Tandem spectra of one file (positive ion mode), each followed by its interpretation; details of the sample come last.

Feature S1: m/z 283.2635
55.0549 (I=8) C4H7+
67.0550 (I=7) C5H7+
69.0706 (I=17) C5H9+
71.0862 (I=7) C5H11+
81.0706 (I=17) C6H9+
83.0864 (I=13) C6H11+
95.0862 (I=21) C7H11+
97.1017 (I=8) C7H13+
109.1016 (I=13) C8H13+
121.1015 (I=8) C9H13+
135.1171 (I=11) C10H15+
231.9000 (I=9)
265.2528 (I=9) C18H33O+ loss of H2O
283.2637 (I=100) C18H35O2+ (precursor)
-> C18H35O2+; most likely C18H34O2 as [M+H]+. No structure assigned. (p = 0.70). RT 0.1 min.

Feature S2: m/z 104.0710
56.9656 (I=6)
58.0659 (I=100) C3H8N+ loss of CH2O2
60.0815 (I=15) C3H10N+ loss of CO2
60.9584 (I=12)
81.0150 (I=7)
84.9603 (I=7)
104.0712 (I=26) C4H10NO2+ (precursor)
-> C4H10NO2+; most likely C4H9NO2 as [M+H]+. No structure assigned. (p = 0.90). RT 0.3 min.
Possible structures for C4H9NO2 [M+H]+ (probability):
  2-aminobutyric acid, CCC(N)C(=O)O (0.20)
  Dimethylglycine, CN(C)CC(=O)O (0.04)
  N-Ethylglycine, CCNCC(=O)O (0.04)
  something else (0.72)

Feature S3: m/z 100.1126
55.0549 (I=48) C4H7+ loss of C2H7N
56.0502 (I=10) C3H6N+ loss of C3H8
57.0455 (I=36)
72.0815 (I=9) C4H10N+ loss of C2H4
82.0658 (I=15)
83.0247 (I=52)
83.0862 (I=100) C6H11+ loss of NH3
89.0027 (I=37)
100.1126 (I=32) C6H14N+ (precursor)
-> C6H14N+; most likely C6H13N as [M+H]+. No structure assigned. (p = 0.96). RT 0.4 min.
Possible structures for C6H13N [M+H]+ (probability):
  Cyclohexylamine, NC1CCCCC1 (0.17)
  1,2-dimethylcyclobutan-1-amine, CC1CCC1(C)N (0.05)
  something else (0.78)

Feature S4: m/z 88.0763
56.9655 (I=25)
58.0660 (I=6) C3H8N+ loss of CH2O
60.0451 (I=78) C2H6NO+ loss of C2H4
70.0659 (I=54) C4H8N+ loss of H2O
71.0134 (I=19)
71.0499 (I=9) C4H7O+ loss of NH3
88.0763 (I=100) C4H10NO+ (precursor)
-> C4H10NO+; most likely C4H9NO as [M+H]+. No structure assigned. (p = 0.91). RT 0.8 min.
Possible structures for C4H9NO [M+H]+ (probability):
  N-ethylacetamide, CCNC(C)=O (0.43)
  3-methylazetidin-2-ol, CC1CNC1O (0.06)
  1-methylazetidin-2-ol, CN1CCC1O (0.06)
  2-methylazetidin-2-ol, CC1(O)CCN1 (0.04)
  something else (0.41)

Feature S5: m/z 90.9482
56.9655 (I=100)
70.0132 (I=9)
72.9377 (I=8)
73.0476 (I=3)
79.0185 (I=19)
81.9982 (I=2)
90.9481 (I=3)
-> No annotation. RT 1.2 min.

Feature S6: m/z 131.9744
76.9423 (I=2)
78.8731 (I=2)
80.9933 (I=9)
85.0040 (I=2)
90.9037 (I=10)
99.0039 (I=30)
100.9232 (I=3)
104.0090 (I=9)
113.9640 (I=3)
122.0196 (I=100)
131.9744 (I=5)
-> Not annotated. RT 1.4 min.

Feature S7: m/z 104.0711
52.9930 (I=8)
56.9656 (I=13)
58.0659 (I=100) C3H8N+ loss of CH2O2
60.0815 (I=24) C3H10N+ loss of CO2
60.9584 (I=25)
81.0149 (I=16)
97.0082 (I=12)
104.0709 (I=17) C4H10NO2+ (precursor)
-> C4H10NO2+; most likely C4H9NO2 as [M+H]+. No structure assigned. Class: Carboxylic acids and derivatives. (p = 0.90). RT 1.6 min.
Possible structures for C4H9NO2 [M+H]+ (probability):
  2-aminobutyric acid, CCC(N)C(=O)O (0.20)
  Dimethylglycine, CN(C)CC(=O)O (0.04)
  N-Ethylglycine, CCNCC(=O)O (0.04)
  something else (0.72)

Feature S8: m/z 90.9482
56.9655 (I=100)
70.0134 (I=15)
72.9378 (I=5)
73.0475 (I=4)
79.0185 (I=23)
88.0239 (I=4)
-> No confident match or formula. RT 1.8 min.

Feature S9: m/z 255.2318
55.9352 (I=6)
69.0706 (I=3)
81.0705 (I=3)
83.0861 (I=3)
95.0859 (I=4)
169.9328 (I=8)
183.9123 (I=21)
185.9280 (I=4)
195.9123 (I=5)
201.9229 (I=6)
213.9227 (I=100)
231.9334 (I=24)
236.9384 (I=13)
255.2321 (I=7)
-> Unknown. RT 1.9 min.

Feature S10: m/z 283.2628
69.0705 (I=14) C5H9+
81.0706 (I=18) C6H9+
83.0860 (I=11) C6H11+
95.0862 (I=25) C7H11+
97.1018 (I=8) C7H13+
109.1016 (I=14) C8H13+
121.1015 (I=10) C9H13+
208.8838 (I=8)
231.8992 (I=11)
236.8788 (I=8)
241.8841 (I=12)
259.8946 (I=13)
265.2528 (I=8) C18H33O+ loss of H2O
283.2634 (I=100) C18H35O2+ (precursor)
-> C18H35O2+; most likely C18H34O2 as [M+H]+. No structure assigned. (p = 0.71). RT 2.5 min.

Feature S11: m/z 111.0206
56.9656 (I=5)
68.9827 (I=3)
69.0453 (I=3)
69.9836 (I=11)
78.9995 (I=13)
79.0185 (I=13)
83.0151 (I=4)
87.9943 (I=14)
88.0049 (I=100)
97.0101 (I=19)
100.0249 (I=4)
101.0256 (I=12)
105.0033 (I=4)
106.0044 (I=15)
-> No annotation. RT 2.6 min.

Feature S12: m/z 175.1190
60.0564 (I=42)
70.0659 (I=56) C4H8N+
72.0814 (I=4) C4H10N+
92.9502 (I=3)
111.0097 (I=6)
112.0875 (I=7) C5H10N3+ loss of CH5NO2
116.0710 (I=54) C5H10NO2+ (*CCCC(N)C(=O)O)
126.9559 (I=5)
128.0199 (I=3)
129.0202 (I=24)
130.0978 (I=20) C5H12N3O+ loss of CH3NO
157.1087 (I=3) C6H13N4O+ loss of H2O
158.0928 (I=21) C6H12N3O2+ loss of NH3
175.1192 (I=100) C6H15N4O2+ (precursor)
-> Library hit: Arginine; C6H14N4O2; [M+H]+; N=C(N)NCCCC(N)C(=O)O. RT 2.7 min.

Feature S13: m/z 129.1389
58.0659 (I=11) C3H8N+ loss of C4H9N
72.0815 (I=5) C4H10N+ loss of C3H7N
84.0814 (I=22) C5H10N+ loss of C2H7N
87.9941 (I=3)
101.0256 (I=5)
112.1125 (I=100) C7H14N+ loss of NH3
129.1390 (I=74) C7H17N2+ (precursor)
-> C7H17N2+; most likely C7H16N2 as [M+H]+. No structure assigned. Class: Organonitrogen compounds. (p = 0.92). RT 2.8 min.
Possible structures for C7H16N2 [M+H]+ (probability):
  3-pyrrolidin-1-ylpropan-1-amine, NCCCN1CCCC1 (0.23)
  something else (0.77)

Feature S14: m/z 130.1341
59.0611 (I=20) C2H7N2+ loss of C4H9N
72.0815 (I=100) C4H10N+ loss of C2H6N2
78.9978 (I=6)
88.9532 (I=5)
88.9910 (I=4)
97.0082 (I=15)
102.0223 (I=8)
107.0015 (I=4)
112.0067 (I=3)
113.1077 (I=37) C6H13N2+ loss of NH3
113.1156 (I=13)
120.0239 (I=5)
120.0327 (I=3)
130.1342 (I=14) C6H16N3+ (precursor)
-> C6H16N3+; most likely C6H15N3 as [M+H]+. No structure assigned. Class: Organonitrogen compounds. (p = 0.98). RT 2.8 min.

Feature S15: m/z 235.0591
60.0032 (I=2)
76.9703 (I=2)
86.0929 (I=3)
144.1164 (I=3)
187.0196 (I=3)
187.1528 (I=3)
194.0333 (I=15) C6H9KN3O2+ loss of C2H3N
216.9506 (I=16)
217.0491 (I=17) C8H10KN4O+ loss of H2O
218.0328 (I=7) C8H9KN3O2+ loss of NH3
235.0593 (I=100) C8H12KN4O2+ (precursor)
-> Composition C8H12KN4O2+; not identified further. Another ion of the same compound would help confirm this. (p = 0.96). RT 2.8 min.

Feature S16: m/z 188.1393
59.0611 (I=5) C2H7N2+
72.0815 (I=5)
84.0814 (I=52) C5H10N+
86.0971 (I=2) C5H12N+
100.0763 (I=2)
113.9640 (I=2)
114.1110 (I=2)
130.0866 (I=72) C6H12NO2+ (*CCCCC(N)C(=O)O)
143.1181 (I=37) C7H15N2O+ loss of CH3NO
171.1494 (I=5)
175.1190 (I=2)
188.1396 (I=100) C8H18N3O2+ (precursor)
-> [M+H]+, C8H17N3O2, CC(N)=NCCCCC(N)C(=O)O, NIL [level 2]. (Organic acids and derivatives > Carboxylic acids and derivatives). RT 2.8 min.

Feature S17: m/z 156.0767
83.0610 (I=3)
95.0608 (I=5) C5H7N2+ loss of CH3NO2
110.0717 (I=100) C5H8N3+ histidine immonium
128.0194 (I=4)
156.0769 (I=33) C6H10N3O2+ (precursor)
-> histidine, NC(Cc1c[nH]cn1)C(=O)O; C6H9N3O2, [M+H]+. No standard was run. Class: Carboxylic acids and derivatives. (p = 0.90). RT 2.9 min.
Possible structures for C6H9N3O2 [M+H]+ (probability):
  histidine, NC(Cc1c[nH]cn1)C(=O)O (0.90)
  something else (0.10)

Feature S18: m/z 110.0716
68.9827 (I=4)
77.9994 (I=3)
81.0454 (I=3) C4H5N2+ loss of CH3N
83.0610 (I=41) C4H7N2+ loss of HCN
86.9932 (I=7)
93.0453 (I=26) C5H5N2+ loss of NH3
100.0247 (I=9)
105.0036 (I=9)
110.0717 (I=100) C5H8N3+ (precursor)
-> Composition C5H8N3+; not identified further. May be an in-source fragment. (p = 1.00). RT 2.9 min.

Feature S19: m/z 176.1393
60.0564 (I=6)
70.0658 (I=4) C4H8N+
71.0692 (I=8)
78.9977 (I=5)
97.0080 (I=5)
106.9924 (I=31)
116.0711 (I=3)
117.0743 (I=7)
118.0866 (I=100) C5H12NO2+ loss of C2H6N2
125.0028 (I=35)
131.1013 (I=4)
158.0030 (I=22)
159.0961 (I=3)
-> Composition C7H18N3O2+; not identified further. Another ion of the same compound would help confirm this. (p = 0.92). RT 2.9 min.

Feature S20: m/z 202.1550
74.0606 (I=7) C3H8NO+
84.0815 (I=24) C5H10N+
113.1076 (I=13) C6H13N2+ loss of C3H7NO2
130.0864 (I=12) C6H12NO2+ loss of C3H8N2
143.1185 (I=7) C7H15N2O+ loss of C2H5NO
144.1021 (I=19) C7H14NO2+ loss of C2H6N2
157.1338 (I=25) C8H17N2O+ loss of CH3NO
161.1286 (I=6) C7H17N2O2+ loss of C2H3N
191.0469 (I=5)
202.1550 (I=100) C9H20N3O2+ (precursor)
-> Composition C9H20N3O2+; not identified further. (p = 0.99). RT 2.9 min.
Possible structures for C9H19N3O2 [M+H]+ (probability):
  2-amino-6-[ethanimidoyl(methyl)amino]hexanoic acid, CC(=N)N(C)CCCCC(N)C(=O)O (in silico) (0.16)
  something else (0.84)

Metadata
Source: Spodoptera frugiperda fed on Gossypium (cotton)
Mass spectrometer: Q Exactive
Preparation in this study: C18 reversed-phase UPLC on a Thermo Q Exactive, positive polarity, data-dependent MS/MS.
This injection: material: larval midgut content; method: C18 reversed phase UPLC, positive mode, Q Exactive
Title: Massive Cotton pos gutcontent faeces
